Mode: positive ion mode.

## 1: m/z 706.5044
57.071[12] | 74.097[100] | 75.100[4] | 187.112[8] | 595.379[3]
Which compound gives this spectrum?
Unassigned. RT = 637 s

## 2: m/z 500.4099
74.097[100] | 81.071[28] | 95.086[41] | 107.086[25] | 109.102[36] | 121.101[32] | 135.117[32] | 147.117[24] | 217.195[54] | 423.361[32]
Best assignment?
The ion is C32H54NO3+. Class: Prenol lipids. Confidence 1.00. RT = 655 s.
Peaks: 217.195 C16H25+; 147.117 C11H15+; 135.117 C10H15+; 109.102 C8H13+; 107.086 C8H11+; 95.086 C7H11+; 81.071 C6H9+; 74.097 C4H12N+

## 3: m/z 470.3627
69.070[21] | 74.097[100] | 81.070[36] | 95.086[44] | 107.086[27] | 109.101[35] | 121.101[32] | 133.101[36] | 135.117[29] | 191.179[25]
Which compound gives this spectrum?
The ion is C30H48NO3+. Confidence 0.99. RT = 623 s.
Peaks: 191.179 C14H23+; 135.117 C10H15+; 109.101 C8H13+; 107.086 C8H11+; 95.086 C7H11+; 81.070 C6H9+; 74.097 C4H12N+; 69.070 C5H9+

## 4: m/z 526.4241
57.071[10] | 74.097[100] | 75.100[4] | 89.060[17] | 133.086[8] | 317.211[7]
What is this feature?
The ion is C34H56NO3+. Confidence 0.97. RT = 631 s.
Peaks: 317.211 C20H29O3+; 74.097 C4H12N+; 57.071 C4H9+

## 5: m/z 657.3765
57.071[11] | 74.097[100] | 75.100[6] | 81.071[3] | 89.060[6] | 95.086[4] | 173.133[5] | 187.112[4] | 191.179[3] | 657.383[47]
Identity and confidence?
No annotation. RT = 624 s

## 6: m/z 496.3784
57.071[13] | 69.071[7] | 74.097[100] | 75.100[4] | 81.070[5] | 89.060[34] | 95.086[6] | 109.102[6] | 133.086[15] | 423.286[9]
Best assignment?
The ion is C32H50NO3+. Confidence 0.94. RT = 631 s.
Peaks: 109.102 C8H13+; 95.086 C7H11+; 81.070 C6H9+; 74.097 C4H12N+; 69.071 C5H9+; 57.071 C4H9+

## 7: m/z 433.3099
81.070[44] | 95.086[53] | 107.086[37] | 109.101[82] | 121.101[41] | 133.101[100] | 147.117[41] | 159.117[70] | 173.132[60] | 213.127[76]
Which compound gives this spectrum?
The ion is C30H41O2+. Confidence 1.00. RT = 620 s.
Peaks: 213.127 C15H17O+; 173.132 C13H17+; 159.117 C12H15+; 147.117 C11H15+; 109.101 C8H13+; 107.086 C8H11+; 95.086 C7H11+; 81.070 C6H9+

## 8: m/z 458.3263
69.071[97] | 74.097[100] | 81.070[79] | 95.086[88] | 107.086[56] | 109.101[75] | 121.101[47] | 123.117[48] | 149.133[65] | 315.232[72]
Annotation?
The ion is C28H44NO4+. Confidence 1.00. RT = 623 s.
Peaks: 315.232 C21H31O2+; 149.133 C11H17+; 123.117 C9H15+; 109.101 C8H13+; 107.086 C8H11+; 95.086 C7H11+; 81.070 C6H9+; 69.071 C5H9+

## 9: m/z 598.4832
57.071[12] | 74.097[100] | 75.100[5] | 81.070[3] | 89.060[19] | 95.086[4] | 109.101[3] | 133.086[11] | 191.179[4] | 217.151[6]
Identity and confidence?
The ion is C38H64NO4+. Confidence 0.99. RT = 667 s.
Peaks: 95.086 C7H11+; 57.071 C4H9+

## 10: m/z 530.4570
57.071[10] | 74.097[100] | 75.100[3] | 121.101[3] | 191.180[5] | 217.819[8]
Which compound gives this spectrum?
The ion is C34H60NO3+. Confidence 0.99. RT = 654 s.
Peaks: 191.180 C14H23+; 57.071 C4H9+

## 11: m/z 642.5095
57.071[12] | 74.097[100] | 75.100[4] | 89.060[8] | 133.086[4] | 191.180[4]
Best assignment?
The ion is C40H68NO5+. Confidence 0.97. RT = 656 s.
Peaks: 57.071 C4H9+

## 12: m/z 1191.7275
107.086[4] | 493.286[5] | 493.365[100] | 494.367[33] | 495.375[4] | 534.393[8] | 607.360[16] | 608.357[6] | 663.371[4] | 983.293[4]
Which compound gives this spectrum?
No annotation. RT = 639 s

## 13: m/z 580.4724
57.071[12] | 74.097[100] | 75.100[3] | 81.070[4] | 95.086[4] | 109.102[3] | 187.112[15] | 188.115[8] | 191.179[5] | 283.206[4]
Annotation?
The ion is C38H62NO3+. This ion alone may not settle the call. Confidence 0.96. RT = 664 s.
Peaks: 191.179 C14H23+; 187.112 C13H15O+; 95.086 C7H11+; 81.070 C6H9+; 74.097 C4H12N+; 57.071 C4H9+

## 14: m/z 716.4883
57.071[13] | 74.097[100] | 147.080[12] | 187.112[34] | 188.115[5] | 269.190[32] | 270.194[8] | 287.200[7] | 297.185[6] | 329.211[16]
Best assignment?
Unassigned. RT = 646 s

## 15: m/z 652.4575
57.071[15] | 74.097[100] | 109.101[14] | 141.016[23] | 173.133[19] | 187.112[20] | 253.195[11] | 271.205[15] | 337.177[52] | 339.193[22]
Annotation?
The ion is C40H62NO6+. Confidence 0.99. RT = 620 s.
Peaks: 271.205 C19H27O+; 253.195 C19H25+; 187.112 C13H15O+; 173.133 C13H17+; 109.101 C8H13+; 57.071 C4H9+

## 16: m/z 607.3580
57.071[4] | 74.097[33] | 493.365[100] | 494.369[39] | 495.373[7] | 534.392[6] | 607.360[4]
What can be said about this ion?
No confident match or formula. RT = 638 s

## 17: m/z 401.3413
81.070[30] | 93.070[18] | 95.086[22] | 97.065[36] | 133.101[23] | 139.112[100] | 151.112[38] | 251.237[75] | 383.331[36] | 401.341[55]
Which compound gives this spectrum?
The ion is C27H45O2+. Confidence 0.98. RT = 652 s.
Peaks: 401.341 precursor; 383.331 C27H43O+ (loss of H2O); 251.237 C17H31O+; 151.112 C10H15O+; 139.112 C9H15O+; 97.065 C6H9O+; 95.086 C7H11+; 93.070 C7H9+; 81.070 C6H9+

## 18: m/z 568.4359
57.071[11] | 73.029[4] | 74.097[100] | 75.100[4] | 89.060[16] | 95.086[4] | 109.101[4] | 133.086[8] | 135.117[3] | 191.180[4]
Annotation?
The ion is C36H58NO4+. Confidence 0.96. RT = 625 s.
Peaks: 109.101 C8H13+; 57.071 C4H9+

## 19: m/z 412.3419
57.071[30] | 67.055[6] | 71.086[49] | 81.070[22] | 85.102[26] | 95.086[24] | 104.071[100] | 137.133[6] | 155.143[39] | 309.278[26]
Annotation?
The ion is C24H46NO4+. Confidence 0.99. RT = 623 s.
Peaks: 309.278 C20H37O2+; 155.143 C10H19O+; 137.133 C10H17+; 104.071 C4H10NO2+; 95.086 C7H11+; 85.102 C6H13+; 81.070 C6H9+; 71.086 C5H11+; 67.055 C5H7+; 57.071 C4H9+

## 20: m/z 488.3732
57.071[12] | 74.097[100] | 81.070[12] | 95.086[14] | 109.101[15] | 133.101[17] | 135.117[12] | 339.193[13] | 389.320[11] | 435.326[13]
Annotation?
The ion is C30H50NO4+. Confidence 1.00. RT = 620 s.
Peaks: 435.326 C30H43O2+ (loss of 2 H2O + NH3); 389.320 C29H41+ (loss of CH9NO4); 135.117 C10H15+; 109.101 C8H13+; 95.086 C7H11+; 81.070 C6H9+; 57.071 C4H9+

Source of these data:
Source given for the study: environmental samples
Instrument: Q Exactive HF
Preparation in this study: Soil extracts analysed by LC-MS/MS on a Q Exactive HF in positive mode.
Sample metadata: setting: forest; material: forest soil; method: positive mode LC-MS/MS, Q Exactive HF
Study: Tuebingen Forest Soil Meta-Metabolome
Accession: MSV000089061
